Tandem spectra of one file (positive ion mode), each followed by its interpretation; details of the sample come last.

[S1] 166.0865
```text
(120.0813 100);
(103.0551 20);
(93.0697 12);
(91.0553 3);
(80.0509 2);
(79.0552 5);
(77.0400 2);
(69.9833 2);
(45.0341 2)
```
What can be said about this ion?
C9H11NO2, seen as [M+H]+. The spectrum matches Phenylalanine, NC(Cc1ccccc1)C(=O)O (MSI level 2). It comes off at 27 s.
Peaks:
  77.0400 C6H5+ phenyl
  79.0552 C6H7+ from *c1ccccc1
  91.0553 C7H7+ benzyl/tropylium
  93.0697 C7H9+ from *Cc1ccccc1
  103.0551 C8H7+ loss of CH5NO2
  120.0813 C8H10N+ phenylalanine immonium

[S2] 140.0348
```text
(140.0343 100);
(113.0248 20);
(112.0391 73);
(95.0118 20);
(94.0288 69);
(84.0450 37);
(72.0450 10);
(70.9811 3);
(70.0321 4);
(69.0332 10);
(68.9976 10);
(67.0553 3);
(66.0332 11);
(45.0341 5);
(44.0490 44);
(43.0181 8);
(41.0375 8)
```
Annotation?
The ion is C6H6NO3+. It comes off at 152 s.
Peaks:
  41.0375 C3H5+ loss of C3HNO3
  43.0181 C2H3O+ loss of C4H3NO2
  66.0332 C4H4N+ loss of C2H2O3
  68.9976 C3HO2+ loss of C3H5NO
  69.0332 C4H5O+ loss of C2HNO2
  84.0450 C4H6NO+ loss of C2O2
  94.0288 C5H4NO+ loss of CH2O2
  95.0118 C5H3O2+ loss of CH3NO
  112.0391 C5H6NO2+ loss of CO
  113.0248 C5H5O3+ loss of HCN
  140.0343 C6H6NO3+ (precursor)

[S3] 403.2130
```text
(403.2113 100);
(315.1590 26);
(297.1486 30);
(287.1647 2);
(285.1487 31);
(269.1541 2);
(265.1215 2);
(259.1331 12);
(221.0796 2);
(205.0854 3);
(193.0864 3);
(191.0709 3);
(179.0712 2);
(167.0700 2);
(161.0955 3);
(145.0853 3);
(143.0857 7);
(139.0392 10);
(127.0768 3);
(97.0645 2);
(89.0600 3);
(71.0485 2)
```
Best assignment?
The ion is C23H31O6+. It comes off at 154 s.
Peaks:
  71.0485 C4H7O+
  97.0645 C6H9O+
  127.0768 C7H11O2+
  139.0392 C7H7O3+
  143.0857 C11H11+
  145.0853 C7H13O3+
  161.0955 C11H13O+
  167.0700 C9H11O3+
  179.0712 C10H11O3+
  191.0709 C11H11O3+
  193.0864 C11H13O3+
  205.0854 C12H13O3+ loss of C11H18O3
  221.0796 C12H13O4+ loss of C11H18O2
  259.1331 C16H19O3+ loss of C7H12O3
  269.1541 C18H21O2+ loss of C5H10O4
  285.1487 C18H21O3+ loss of C5H10O3
  287.1647 C18H23O3+ loss of C5H8O3
  297.1486 C19H21O3+ loss of C4H10O3
  315.1590 C19H23O4+ loss of C4H8O2
  403.2113 C23H31O6+ (precursor)

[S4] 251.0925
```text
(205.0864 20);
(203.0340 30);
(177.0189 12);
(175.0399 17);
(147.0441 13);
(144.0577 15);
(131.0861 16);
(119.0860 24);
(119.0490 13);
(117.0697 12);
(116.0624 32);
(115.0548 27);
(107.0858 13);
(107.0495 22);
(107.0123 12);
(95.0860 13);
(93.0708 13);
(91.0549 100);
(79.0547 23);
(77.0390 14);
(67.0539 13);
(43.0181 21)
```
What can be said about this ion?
Best structure, with high confidence: Citrinin, CC1=C2C(=COC(C)C2C)C(O)=C(C(=O)O)C1=O (C13H14O5, [M+H]+). It comes off at 153 s.
Peaks:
  43.0181 C2H3O+
  67.0539 C5H7+ loss of C8H8O5
  77.0390 C6H5+ loss of C7H10O5
  79.0547 C6H7+ loss of C7H8O5
  91.0549 C7H7+ loss of C6H8O5
  93.0708 C7H9+ loss of C6H6O5
  95.0860 C7H11+ loss of C6H4O5
  107.0495 C7H7O+ loss of C6H8O4
  107.0858 C8H11+ loss of C5H4O5
  115.0548 C9H7+ loss of C4H8O5
  117.0697 C9H9+ loss of C4H6O5
  119.0490 C8H7O+ loss of C5H8O4
  119.0860 C9H11+ loss of C4H4O5
  131.0861 C10H11+ loss of C3H4O5
  147.0441 C9H7O2+ loss of C4H8O3
  175.0399 C10H7O3+ loss of C3H8O2
  177.0189 C9H5O4+ loss of C4H10O
  203.0340 C11H7O4+ loss of C2H8O
  205.0864 C12H13O3+ loss of CH2O2
Chance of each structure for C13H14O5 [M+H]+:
  Citrinin, CC1=C2C(=COC(C)C2C)C(O)=C(C(=O)O)C1=O (99%)
  not listed (1%)

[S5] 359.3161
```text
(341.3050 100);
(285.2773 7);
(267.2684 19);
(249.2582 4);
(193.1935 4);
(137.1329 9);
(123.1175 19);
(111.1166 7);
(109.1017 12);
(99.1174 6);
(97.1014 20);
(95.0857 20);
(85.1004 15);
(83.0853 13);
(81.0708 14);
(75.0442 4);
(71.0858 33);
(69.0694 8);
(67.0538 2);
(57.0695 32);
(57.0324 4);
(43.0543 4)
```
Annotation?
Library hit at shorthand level: MG 18:0 | C21H42O4 | [M+H]+. It comes off at 160 s.
Peaks:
  57.0324 C3H5O+
  57.0695 C4H9+
  67.0538 C5H7+
  69.0694 C5H9+
  71.0858 C5H11+
  75.0442 C3H7O2+
  81.0708 C6H9+
  83.0853 C6H11+
  85.1004 C6H13+
  95.0857 C7H11+
  97.1014 C7H13+
  99.1174 C7H15+
  109.1017 C8H13+
  111.1166 C8H15+
  123.1175 C9H15+
  137.1329 C10H17+
  249.2582 C18H33+ loss of C3H10O4
  267.2684 C18H35O+ loss of C3H8O3
  285.2773 C18H37O2+ loss of C3H6O2
  341.3050 C21H41O3+ loss of H2O

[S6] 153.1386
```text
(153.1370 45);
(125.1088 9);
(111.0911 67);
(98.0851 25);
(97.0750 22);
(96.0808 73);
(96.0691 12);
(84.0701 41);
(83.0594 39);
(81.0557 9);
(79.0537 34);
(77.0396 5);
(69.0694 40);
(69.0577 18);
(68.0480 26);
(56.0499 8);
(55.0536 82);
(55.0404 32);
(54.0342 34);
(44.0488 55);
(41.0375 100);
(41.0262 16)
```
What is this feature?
[M+H]+ of C9H16N2. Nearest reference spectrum 1,8-Diazabicyclo[5.4.0]undec-7-ene, N12CCCCCC1=NCCC2; the fit is partial, so an isomer is as likely. It comes off at 187 s.
Peaks:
  41.0375 C3H5+ loss of C6H12N2
  44.0488 C2H6N+ loss of C7H11N
  54.0342 C3H4N+ loss of C6H13N
  55.0536 C4H7+ loss of C5H10N2
  56.0499 C3H6N+ loss of C6H11N
  68.0480 C4H6N+ loss of C5H11N
  69.0694 C5H9+ loss of C4H8N2
  79.0537 C6H7+ loss of C3H10N2
  83.0594 C4H7N2+ loss of C5H10
  96.0808 C6H10N+ loss of C3H7N
  97.0750 C5H9N2+ loss of C4H8
  111.0911 C6H11N2+ loss of C3H6
  125.1088 C7H13N2+ loss of C2H4
  153.1370 C9H17N2+ (precursor)

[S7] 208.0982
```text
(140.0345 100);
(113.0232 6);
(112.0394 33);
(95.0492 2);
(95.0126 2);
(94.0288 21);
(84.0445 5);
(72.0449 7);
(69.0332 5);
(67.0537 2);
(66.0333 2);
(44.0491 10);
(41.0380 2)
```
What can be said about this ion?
The ion is C11H14NO3+. It comes off at 151 s.
Peaks:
  44.0491 C2H6N+ loss of C9H8O3
  69.0332 C4H5O+ loss of C7H9NO2
  72.0449 C3H6NO+ loss of C8H8O2
  84.0445 C4H6NO+ loss of C7H8O2
  94.0288 C5H4NO+ loss of C6H10O2
  112.0394 C5H6NO2+ loss of C6H8O
  113.0232 C5H5O3+ loss of C6H9N
  140.0345 C6H6NO3+ loss of C5H8

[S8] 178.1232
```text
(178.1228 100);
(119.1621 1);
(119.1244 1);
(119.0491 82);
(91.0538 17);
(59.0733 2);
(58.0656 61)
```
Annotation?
The ion is C11H16NO+. Likely class: Benzene and substituted derivatives. It comes off at 188 s.
Peaks:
  58.0656 C3H8N+ loss of C8H8O
  91.0538 C7H7+ loss of C4H9NO
  119.0491 C8H7O+ loss of C3H9N
  178.1228 C11H16NO+ (precursor)
Chance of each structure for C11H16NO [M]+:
  (3-formylphenyl)methyl-trimethylazanium, C[N+](C)(C)Cc1cccc(C=O)c1 (34%)
  (2-formylphenyl)methyl-trimethylazanium, C[N+](C)(C)Cc1ccccc1C=O (27%)
  trimethyl(phenacyl)azanium, C[N+](C)(C)CC(=O)c1ccccc1 (16%)
  (4-formylphenyl)methyl-trimethylazanium, C[N+](C)(C)Cc1ccc(C=O)cc1 (4%)
  not listed (19%)

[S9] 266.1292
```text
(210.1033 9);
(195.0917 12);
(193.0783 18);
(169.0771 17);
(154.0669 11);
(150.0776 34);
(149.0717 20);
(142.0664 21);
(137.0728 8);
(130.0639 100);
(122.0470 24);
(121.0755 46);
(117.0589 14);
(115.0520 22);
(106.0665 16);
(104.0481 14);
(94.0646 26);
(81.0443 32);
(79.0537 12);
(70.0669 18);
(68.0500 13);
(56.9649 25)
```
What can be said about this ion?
Likely formula C16H15N3O ([M+H]+, ion C16H16N3O+). It comes off at 70 s.
Peaks:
  68.0500 C4H6N+ loss of C12H10N2O
  79.0537 C6H7+ loss of C10H9N3O
  81.0443 C4H5N2+ loss of C12H11NO
  94.0646 C6H8N+ loss of C10H8N2O
  104.0481 C7H6N+ loss of C9H10N2O
  106.0665 C7H8N+ loss of C9H8N2O
  121.0755 C7H9N2+ loss of C9H7NO
  130.0639 C9H8N+ loss of C7H8N2O
  142.0664 C10H8N+ loss of C6H8N2O
  149.0717 C8H9N2O+ loss of C8H7N
  169.0771 C11H9N2+ loss of C5H7NO
  195.0917 C13H11N2+ loss of C3H5NO

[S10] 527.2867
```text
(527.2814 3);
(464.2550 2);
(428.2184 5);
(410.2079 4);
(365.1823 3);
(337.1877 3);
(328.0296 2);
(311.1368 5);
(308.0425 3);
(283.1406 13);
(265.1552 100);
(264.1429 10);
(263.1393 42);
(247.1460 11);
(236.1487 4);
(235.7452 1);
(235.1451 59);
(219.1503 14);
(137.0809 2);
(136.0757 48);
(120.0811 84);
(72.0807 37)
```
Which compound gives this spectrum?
Likely formula C28H38N4O6 ([M+H]+, ion C28H39N4O6+). It comes off at 140 s.
Peaks:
  72.0807 C4H10N+
  120.0811 C8H10N+
  136.0757 C8H10NO+
  219.1503 C13H19N2O+
  428.2184 C23H30N3O5+ loss of C5H9NO
  527.2814 C28H39N4O6+ (precursor)
Chance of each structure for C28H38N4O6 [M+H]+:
  CC(C)C(N)C(=O)NC(Cc1ccc(O)cc1)C(=O)NC(Cc1ccccc1)C(=O)NC(C(=O)O)C(C)C (in silico) (19%)
  not listed (81%)

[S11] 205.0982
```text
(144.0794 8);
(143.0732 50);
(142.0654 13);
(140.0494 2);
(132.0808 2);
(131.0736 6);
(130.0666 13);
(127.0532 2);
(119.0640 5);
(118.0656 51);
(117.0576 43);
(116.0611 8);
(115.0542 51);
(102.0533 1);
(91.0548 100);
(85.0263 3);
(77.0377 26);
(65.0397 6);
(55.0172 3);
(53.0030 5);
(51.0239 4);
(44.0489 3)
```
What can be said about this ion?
Likely formula C11H12N2O2 ([M+H]+, ion C11H13N2O2+). It comes off at 34 s.
Peaks:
  51.0239 C4H3+ loss of C7H10N2O2
  53.0030 C3HO+ loss of C8H12N2O
  65.0397 C5H5+ loss of C6H8N2O2
  77.0377 C6H5+ loss of C5H8N2O2
  91.0548 C7H7+ loss of C4H6N2O2
  115.0542 C9H7+ loss of C2H6N2O2
  118.0656 C8H8N+ loss of C3H5NO2
  130.0666 C9H8N+ loss of C2H5NO2
  142.0654 C10H8N+ loss of CH5NO2
Chance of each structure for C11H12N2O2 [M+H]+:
  Tryptophan, NC(Cc1c[nH]c2ccccc12)C(=O)O (30%)
  not listed (70%)

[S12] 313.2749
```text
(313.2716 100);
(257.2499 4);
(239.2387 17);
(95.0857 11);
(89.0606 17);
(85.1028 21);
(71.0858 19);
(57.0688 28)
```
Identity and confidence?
Ion formula probably C19H37O3+. It comes off at 160 s.
Peaks:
  57.0688 C4H9+
  71.0858 C5H11+
  85.1028 C6H13+
  95.0857 C7H11+
  239.2387 C16H31O+ loss of C3H6O2
  313.2716 C19H37O3+ (precursor)
Chance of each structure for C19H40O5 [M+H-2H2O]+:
  2-[2-[2-(2-undecoxyethoxy)ethoxy]ethoxy]ethanol, CCCCCCCCCCCOCCOCCOCCOCCO (16%)
  not listed (84%)

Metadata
Organism or sample type: Penicillium phoeniceum
Acquired on: 6545 Q-TOF LC/MS
This injection: strain: CBS 249.31; time: 11 days; medium: CY30; extract: diluted in acetonitrile; genotype: wild type
Data set: Phoenicin switch: Penicillium atrosanguineum on various growth media dataset 2
Accession: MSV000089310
